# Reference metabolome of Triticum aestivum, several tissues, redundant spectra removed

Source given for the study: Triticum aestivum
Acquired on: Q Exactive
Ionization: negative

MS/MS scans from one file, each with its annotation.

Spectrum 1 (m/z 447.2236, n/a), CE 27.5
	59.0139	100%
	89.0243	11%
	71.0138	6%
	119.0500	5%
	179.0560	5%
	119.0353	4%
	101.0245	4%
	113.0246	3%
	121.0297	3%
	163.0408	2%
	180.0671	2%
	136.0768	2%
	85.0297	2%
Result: Composition C21H35O10-; not identified further. Estimated probability 1.00.
Assigned peaks: 179.0560 C6H11O6-; 119.0500 C8H7O-; 89.0243 C3H5O3-; 71.0138 C3H3O2-; 59.0139 C2H3O2-

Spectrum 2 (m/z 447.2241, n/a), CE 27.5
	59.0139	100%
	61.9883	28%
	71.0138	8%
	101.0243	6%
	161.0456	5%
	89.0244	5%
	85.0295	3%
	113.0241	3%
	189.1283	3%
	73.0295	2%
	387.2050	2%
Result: Composition C21H35O10-; not identified further. Likely class: Prenol lipids. Estimated probability 1.00.
Assigned peaks: 161.0456 C6H9O5-; 101.0243 C4H5O3-; 89.0244 C3H5O3-; 71.0138 C3H3O2-; 59.0139 C2H3O2-

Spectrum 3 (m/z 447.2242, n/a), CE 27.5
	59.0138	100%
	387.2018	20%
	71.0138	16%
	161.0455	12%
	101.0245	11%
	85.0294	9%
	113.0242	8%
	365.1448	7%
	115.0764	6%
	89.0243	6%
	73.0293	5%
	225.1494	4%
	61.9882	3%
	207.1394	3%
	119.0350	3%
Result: Composition C21H35O10-; not identified further. Estimated probability 1.00.
Assigned peaks: 387.2018 C19H31O8- (C2H4O2 lost); 365.1448 C15H25O10- (C6H10 lost); 225.1494 C13H21O3-; 161.0455 C6H9O5-; 115.0764 C6H11O2-; 113.0242 C5H5O3-; 101.0245 C4H5O3-; 89.0243 C3H5O3-; 85.0294 C4H5O2-; 73.0293 C3H5O2-; 71.0138 C3H3O2-; 59.0138 C2H3O2-

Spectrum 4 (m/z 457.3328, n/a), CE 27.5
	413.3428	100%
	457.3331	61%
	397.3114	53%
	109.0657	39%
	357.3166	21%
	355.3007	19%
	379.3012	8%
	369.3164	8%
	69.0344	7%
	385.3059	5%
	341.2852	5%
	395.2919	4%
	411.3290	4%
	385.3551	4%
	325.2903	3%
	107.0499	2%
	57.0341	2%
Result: Composition C29H45O4-; not identified further. Estimated probability 1.00.
Assigned peaks: 457.3331 C29H45O4- (precursor); 413.3428 C28H45O2- (CO2 lost); 397.3114 C27H41O2- (C2H4O2 lost); 379.3012 C27H39O- (C2H6O3 lost); 369.3164 C26H41O- (C3H4O3 lost); 357.3166 C25H41O-; 355.3007 C25H39O-; 341.2852 C24H37O-; 109.0657 C7H9O-; 69.0344 C4H5O-

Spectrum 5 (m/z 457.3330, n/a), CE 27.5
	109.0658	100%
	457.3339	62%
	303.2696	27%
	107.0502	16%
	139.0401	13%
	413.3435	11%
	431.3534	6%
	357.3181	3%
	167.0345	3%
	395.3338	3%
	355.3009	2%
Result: Composition C29H45O4-; not identified further. Estimated probability 0.92.
Assigned peaks: 457.3339 C29H45O4- (precursor); 303.2696 C21H35O-; 139.0401 C7H7O3-; 109.0658 C7H9O-; 107.0502 C7H7O-

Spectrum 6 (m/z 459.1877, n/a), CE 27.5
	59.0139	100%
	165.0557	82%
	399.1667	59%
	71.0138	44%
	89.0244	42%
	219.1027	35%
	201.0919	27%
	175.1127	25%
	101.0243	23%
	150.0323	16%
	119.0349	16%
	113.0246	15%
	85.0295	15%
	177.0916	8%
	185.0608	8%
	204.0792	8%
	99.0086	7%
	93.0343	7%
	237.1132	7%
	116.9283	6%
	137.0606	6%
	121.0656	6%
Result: Composition C21H31O11-; not identified further. Estimated probability 0.91.
Assigned peaks: 399.1667 C19H27O9- (C2H4O2 lost); 237.1132 C13H17O4-; 219.1027 C13H15O3-; 201.0919 C13H13O2-; 185.0608 C12H9O2-; 177.0916 C11H13O2-; 175.1127 C12H15O-; 165.0557 C9H9O3-; 150.0323 C8H6O3-•; 137.0606 C8H9O2-; 121.0656 C8H9O-; 119.0349 C4H7O4-; 113.0246 C5H5O3-; 101.0243 C4H5O3-; 99.0086 C4H3O3-; 93.0343 C6H5O-; 89.0244 C3H5O3-; 85.0295 C4H5O2-; 71.0138 C3H3O2-; 59.0139 C2H3O2-

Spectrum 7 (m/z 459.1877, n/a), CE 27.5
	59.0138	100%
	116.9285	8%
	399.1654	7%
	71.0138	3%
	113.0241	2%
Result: Composition C21H31O11-; not identified further. Estimated probability 0.99.
Assigned peaks: 399.1654 C19H27O9- (C2H4O2 lost); 59.0138 C2H3O2-

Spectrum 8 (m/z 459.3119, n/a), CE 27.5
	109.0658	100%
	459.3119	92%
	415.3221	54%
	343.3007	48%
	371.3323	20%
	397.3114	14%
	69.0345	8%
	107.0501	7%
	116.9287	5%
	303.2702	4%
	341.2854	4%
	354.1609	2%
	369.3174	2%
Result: Ion C28H43O5-, likely [M-H]- of C28H44O5; structure open. Estimated probability 0.98.
Assigned peaks: 459.3119 C28H43O5- (precursor); 415.3221 C27H43O3- (CO2 lost); 397.3114 C27H41O2- (CH2O3 lost); 371.3323 C26H43O- (C2O4 lost); 343.3007 C24H39O-; 109.0658 C7H9O-; 107.0501 C7H7O-; 69.0345 C4H5O-

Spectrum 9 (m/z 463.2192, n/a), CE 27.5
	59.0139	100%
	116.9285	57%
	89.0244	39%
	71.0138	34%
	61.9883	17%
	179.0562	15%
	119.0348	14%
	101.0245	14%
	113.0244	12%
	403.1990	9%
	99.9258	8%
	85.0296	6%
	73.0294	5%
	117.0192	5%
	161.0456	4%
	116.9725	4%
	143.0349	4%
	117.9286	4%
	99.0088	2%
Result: Composition C21H35O11-; not identified further. Estimated probability 0.99.
Assigned peaks: 179.0562 C6H11O6-; 161.0456 C6H9O5-; 119.0348 C4H7O4-; 117.0192 C4H5O4-; 113.0244 C5H5O3-; 101.0245 C4H5O3-; 89.0244 C3H5O3-; 85.0296 C4H5O2-; 73.0294 C3H5O2-; 71.0138 C3H3O2-; 59.0139 C2H3O2-

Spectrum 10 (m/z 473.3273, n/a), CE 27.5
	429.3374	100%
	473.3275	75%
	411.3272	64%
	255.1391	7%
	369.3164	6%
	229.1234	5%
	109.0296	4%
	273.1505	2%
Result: Ion C29H45O5-, likely [M-H]- of C29H46O5; structure open. Estimated probability 0.97.
Assigned peaks: 473.3275 C29H45O5- (precursor); 429.3374 C28H45O3- (CO2 lost); 411.3272 C28H43O2- (CH2O3 lost); 369.3164 C26H41O-; 255.1391 C17H19O2-; 229.1234 C15H17O2-; 109.0296 C6H5O2-

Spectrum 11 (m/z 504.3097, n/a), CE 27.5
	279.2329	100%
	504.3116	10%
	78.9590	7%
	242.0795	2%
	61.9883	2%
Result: Ion C25H47NO7P-, likely [M-H]- of C25H48NO7P; structure open. Estimated probability 0.99.
Assigned peaks: 504.3116 C25H47NO7P- (precursor); 279.2329 C18H31O2-; 78.9590 O3P-
Chance of each structure for C25H48NO7P [M-H]-: CCCCCC=CCC=CCCCCCCCC(=O)OCC(O)COP(=O)(O)OCCN(C)C (in silico): 13%; CCCCCC=CCC=CCCCCCCCC(=O)OC(CO)COP(=O)(O)OCCN(C)C: 13%; not listed: 74%

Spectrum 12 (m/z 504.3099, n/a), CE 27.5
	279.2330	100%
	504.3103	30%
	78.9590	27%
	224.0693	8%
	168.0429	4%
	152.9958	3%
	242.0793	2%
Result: Ion C25H47NO7P-, likely [M-H]- of C25H48NO7P; structure open. Estimated probability 0.99.
Assigned peaks: 504.3103 C25H47NO7P- (precursor); 279.2330 C18H31O2-; 224.0693 C7H15NO5P-; 78.9590 O3P-
Chance of each structure for C25H48NO7P [M-H]-: CCCCCC=CCC=CCCCCCCCC(=O)OCC(O)COP(=O)(O)OCCN(C)C (in silico): 13%; CCCCCC=CCC=CCCCCCCCC(=O)OC(CO)COP(=O)(O)OCCN(C)C: 13%; not listed: 74%
